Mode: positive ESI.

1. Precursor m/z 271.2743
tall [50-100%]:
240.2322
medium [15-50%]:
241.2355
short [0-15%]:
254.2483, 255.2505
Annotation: Likely formula C16H34N2O ([M+H]+, ion C16H35N2O+). RT 5.3 min.
Candidates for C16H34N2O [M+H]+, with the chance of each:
  N-[3-(methylamino)propyl]dodecanamide, CCCCCCCCCCCC(=O)NCCCNC (0.30)
  N-(3-aminopropyl)-N-methyldodecanamide, CCCCCCCCCCCC(=O)N(C)CCCN (0.07)
  not listed (0.63)
Peak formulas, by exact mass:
  m/z 240.2322 C15H30NO+ loss of CH5N
  m/z 254.2483 C16H32NO+ loss of NH3

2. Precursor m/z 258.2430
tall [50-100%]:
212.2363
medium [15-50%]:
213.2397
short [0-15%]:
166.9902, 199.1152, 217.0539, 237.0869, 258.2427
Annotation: The ion is C15H32NO2+. RT 5.5 min.
Candidates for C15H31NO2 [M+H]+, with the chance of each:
  2-(undecylamino)butanoic acid, CCCCCCCCCCCNC(CC)C(=O)O (0.12)
  2-(7-methyloctylamino)hexanoic acid, CCCCC(NCCCCCCC(C)C)C(=O)O (0.09)
  2-(decylamino)pentanoic acid, CCCCCCCCCCNC(CCC)C(=O)O (0.05)
  2-aminopentadecanoic acid, CCCCCCCCCCCCCC(N)C(=O)O (0.04)
  not listed (0.70)
Peak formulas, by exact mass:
  m/z 212.2363 C14H30N+ loss of CH2O2
  m/z 258.2427 precursor

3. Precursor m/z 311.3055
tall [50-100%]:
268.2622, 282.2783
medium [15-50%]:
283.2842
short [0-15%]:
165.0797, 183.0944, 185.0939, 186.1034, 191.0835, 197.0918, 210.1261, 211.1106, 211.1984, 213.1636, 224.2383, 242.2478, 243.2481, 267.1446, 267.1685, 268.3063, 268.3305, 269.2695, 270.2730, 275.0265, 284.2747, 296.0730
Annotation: The ion is C19H39N2O+. Another ion of the same compound would help confirm this. RT 6.2 min.
Peak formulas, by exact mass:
  m/z 242.2478 C15H32NO+ loss of C4H7N
  m/z 268.2622 C17H34NO+ loss of C2H5N
  m/z 282.2783 C18H36NO+ loss of CH3N

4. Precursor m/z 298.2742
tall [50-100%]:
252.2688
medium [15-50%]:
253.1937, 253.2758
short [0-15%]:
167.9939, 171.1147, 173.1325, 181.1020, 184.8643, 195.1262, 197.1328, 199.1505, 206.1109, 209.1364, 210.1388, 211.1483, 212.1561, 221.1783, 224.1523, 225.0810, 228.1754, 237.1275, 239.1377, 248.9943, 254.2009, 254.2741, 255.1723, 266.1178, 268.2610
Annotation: The ion is C18H36NO2+. Likely class: Carboxylic acids and derivatives. RT 6.2 min.
Peak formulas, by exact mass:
  m/z 252.2688 C17H34N+ loss of CH2O2

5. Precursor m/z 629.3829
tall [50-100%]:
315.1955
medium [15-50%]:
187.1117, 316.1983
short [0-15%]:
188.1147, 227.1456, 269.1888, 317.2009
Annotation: The ion is C40H53O6+. Likely class: Prenol lipids. RT 6.3 min.
Peak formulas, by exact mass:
  m/z 187.1117 C13H15O+
  m/z 269.1888 C19H25O+
  m/z 315.1955 C20H27O3+

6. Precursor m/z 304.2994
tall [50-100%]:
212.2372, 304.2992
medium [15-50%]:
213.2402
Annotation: [M]+ of C21H38N: Benzododecinium, CCCCCCCCCCCC[N+](C)(C)Cc1ccccc1, or an isomer much like it. Likely class: Benzene and substituted derivatives. RT 6.5 min.
Candidates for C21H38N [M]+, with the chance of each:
  Benzododecinium, CCCCCCCCCCCC[N+](C)(C)Cc1ccccc1 (0.95)
  not listed (0.05)
Peak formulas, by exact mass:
  m/z 212.2372 C14H30N+ loss of C7H8
  m/z 304.2992 precursor

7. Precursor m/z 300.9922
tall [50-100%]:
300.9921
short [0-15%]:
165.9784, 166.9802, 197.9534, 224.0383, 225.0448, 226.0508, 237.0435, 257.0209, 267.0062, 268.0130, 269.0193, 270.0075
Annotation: Likely formula C14H8N2S3 ([M+H]+, ion C14H9N2S3+). Likely class: Benzothiazoles. RT 6.9 min.
Candidates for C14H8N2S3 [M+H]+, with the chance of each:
  1-isothiocyanato-4-(4-isothiocyanatophenyl)sulfanylbenzene, S=C=Nc1ccc(Sc2ccc(N=C=S)cc2)cc1 (0.04)
  2-(1,3-benzothiazol-2-ylsulfanyl)-1,3-benzothiazole, c1ccc2sc(Sc3nc4ccccc4s3)nc2c1 (0.03)
  1-isothiocyanato-2-(2-isothiocyanatophenyl)sulfanylbenzene, S=C=Nc1ccccc1Sc1ccccc1N=C=S (0.03)
  3-(1,3-benzothiazol-2-yl)-1,3-benzothiazole-2-thione, S=c1sc2ccccc2n1-c1nc2ccccc2s1 (0.03)
  2-(4-isothiocyanatophenyl)sulfanyl-1,3-benzothiazole, S=C=Nc1ccc(Sc2nc3ccccc3s2)cc1 (0.03)
  not listed (0.84)
Peak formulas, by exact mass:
  m/z 165.9784 C7H4NS2+ loss of C7H5NS
  m/z 257.0209 C13H9N2S2+ loss of CS
  m/z 268.0130 C14H8N2S2+•
  m/z 300.9921 precursor

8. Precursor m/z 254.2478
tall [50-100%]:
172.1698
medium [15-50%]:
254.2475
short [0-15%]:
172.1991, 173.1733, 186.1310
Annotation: The ion is C16H32NO+. RT 7.1 min.
Candidates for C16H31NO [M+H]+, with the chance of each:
  N-cyclohexyldecanamide, CCCCCCCCCC(=O)NC1CCCCC1 (0.20)
  not listed (0.80)
Peak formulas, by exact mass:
  m/z 172.1698 C10H22NO+ loss of C6H10
  m/z 254.2475 precursor

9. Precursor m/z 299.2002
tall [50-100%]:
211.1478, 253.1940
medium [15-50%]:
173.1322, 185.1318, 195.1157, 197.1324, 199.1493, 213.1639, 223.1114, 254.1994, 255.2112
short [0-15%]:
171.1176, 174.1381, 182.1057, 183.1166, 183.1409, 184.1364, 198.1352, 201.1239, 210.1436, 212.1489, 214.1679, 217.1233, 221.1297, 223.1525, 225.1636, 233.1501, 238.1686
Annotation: The ion is C20H27O2+. RT 7.2 min.
Peak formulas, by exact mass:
  m/z 171.1176 C13H15+ loss of C7H12O2
  m/z 173.1322 C13H17+ loss of C7H10O2
  m/z 183.1166 C14H15+ loss of C6H12O2
  m/z 185.1318 C14H17+ loss of C6H10O2
  m/z 195.1157 C15H15+ loss of C5H12O2
  m/z 197.1324 C15H17+ loss of C5H10O2
  m/z 211.1478 C16H19+ loss of C4H8O2
  m/z 213.1639 C16H21+ loss of C4H6O2
  m/z 225.1636 C17H21+ loss of C3H6O2
  m/z 253.1940 C19H25+ loss of CH2O2
  m/z 255.2112 C19H27+ loss of CO2

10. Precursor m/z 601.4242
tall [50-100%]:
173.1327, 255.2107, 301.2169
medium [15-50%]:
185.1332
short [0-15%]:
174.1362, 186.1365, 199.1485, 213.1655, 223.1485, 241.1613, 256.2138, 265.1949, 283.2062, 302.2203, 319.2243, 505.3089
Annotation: The ion is C40H57O4+. Likely class: Prenol lipids. RT 7.2 min.
Peak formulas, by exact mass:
  m/z 173.1327 C13H17+
  m/z 185.1332 C14H17+
  m/z 199.1485 C15H19+
  m/z 255.2107 C19H27+
  m/z 283.2062 C20H27O+
  m/z 301.2169 C20H29O2+

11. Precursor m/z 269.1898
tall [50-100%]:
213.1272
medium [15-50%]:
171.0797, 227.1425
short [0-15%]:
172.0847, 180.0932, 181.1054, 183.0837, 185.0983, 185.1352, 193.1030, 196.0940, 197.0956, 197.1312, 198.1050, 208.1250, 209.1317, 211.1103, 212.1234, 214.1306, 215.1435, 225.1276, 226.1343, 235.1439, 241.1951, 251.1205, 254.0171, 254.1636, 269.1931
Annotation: The ion is C19H25O+. RT 7.3 min.
Peak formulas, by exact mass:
  m/z 171.0797 C12H11O+ loss of C7H14
  m/z 213.1272 C15H17O+ loss of C4H8
  m/z 215.1435 C15H19O+ loss of C4H6
  m/z 227.1425 C16H19O+ loss of C3H6

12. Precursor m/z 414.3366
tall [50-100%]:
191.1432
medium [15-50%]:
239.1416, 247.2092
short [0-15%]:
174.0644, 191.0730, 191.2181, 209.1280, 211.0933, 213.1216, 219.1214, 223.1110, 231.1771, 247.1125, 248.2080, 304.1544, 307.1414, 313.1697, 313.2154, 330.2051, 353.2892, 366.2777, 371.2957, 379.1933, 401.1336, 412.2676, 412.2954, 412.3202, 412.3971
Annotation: The ion is C27H44NO2+. RT 8.5 min.
Peak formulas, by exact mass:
  m/z 191.1432 C13H19O+
  m/z 223.1110 C16H15O+ loss of C11H29NO
  m/z 313.2154 C21H29O2+ loss of C6H15N
  m/z 366.2777 C25H36NO+ loss of C2H8O
  m/z 371.2957 C25H39O2+ loss of C2H5N

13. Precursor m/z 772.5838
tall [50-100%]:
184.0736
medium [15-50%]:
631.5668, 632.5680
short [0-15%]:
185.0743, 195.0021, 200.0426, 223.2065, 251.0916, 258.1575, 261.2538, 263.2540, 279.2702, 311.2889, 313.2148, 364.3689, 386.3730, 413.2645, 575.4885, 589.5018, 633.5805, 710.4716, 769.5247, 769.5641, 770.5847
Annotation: The ion is C43H83NO8P+. Likely class: Glycerophospholipids. RT 9.4 min.
Peak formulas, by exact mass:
  m/z 184.0736 C5H15NO4P+
  m/z 413.2645 C19H42O7P+
  m/z 631.5668 C41H75O4+ loss of C2H8NO4P

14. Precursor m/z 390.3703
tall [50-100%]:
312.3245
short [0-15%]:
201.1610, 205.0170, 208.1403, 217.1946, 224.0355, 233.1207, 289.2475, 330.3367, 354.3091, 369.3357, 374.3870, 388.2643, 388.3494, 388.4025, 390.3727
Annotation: Likely formula C24H49NO ([M+Na]+, ion C24H49NNaO+). Another ion of the same compound would help confirm this. RT 10.2 min.
Peak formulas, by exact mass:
  m/z 312.3245 C20H42NO+ loss of C4H7Na
  m/z 390.3727 precursor

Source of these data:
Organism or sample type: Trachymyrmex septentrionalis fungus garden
MS platform: maXis
Study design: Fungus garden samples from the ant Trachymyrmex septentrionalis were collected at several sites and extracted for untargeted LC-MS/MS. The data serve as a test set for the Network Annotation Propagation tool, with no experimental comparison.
Extract: dichloromethane/methanol
Material: fungus garden
Method: C18 reversed phase, ESI, maXis Q-TOF
Project: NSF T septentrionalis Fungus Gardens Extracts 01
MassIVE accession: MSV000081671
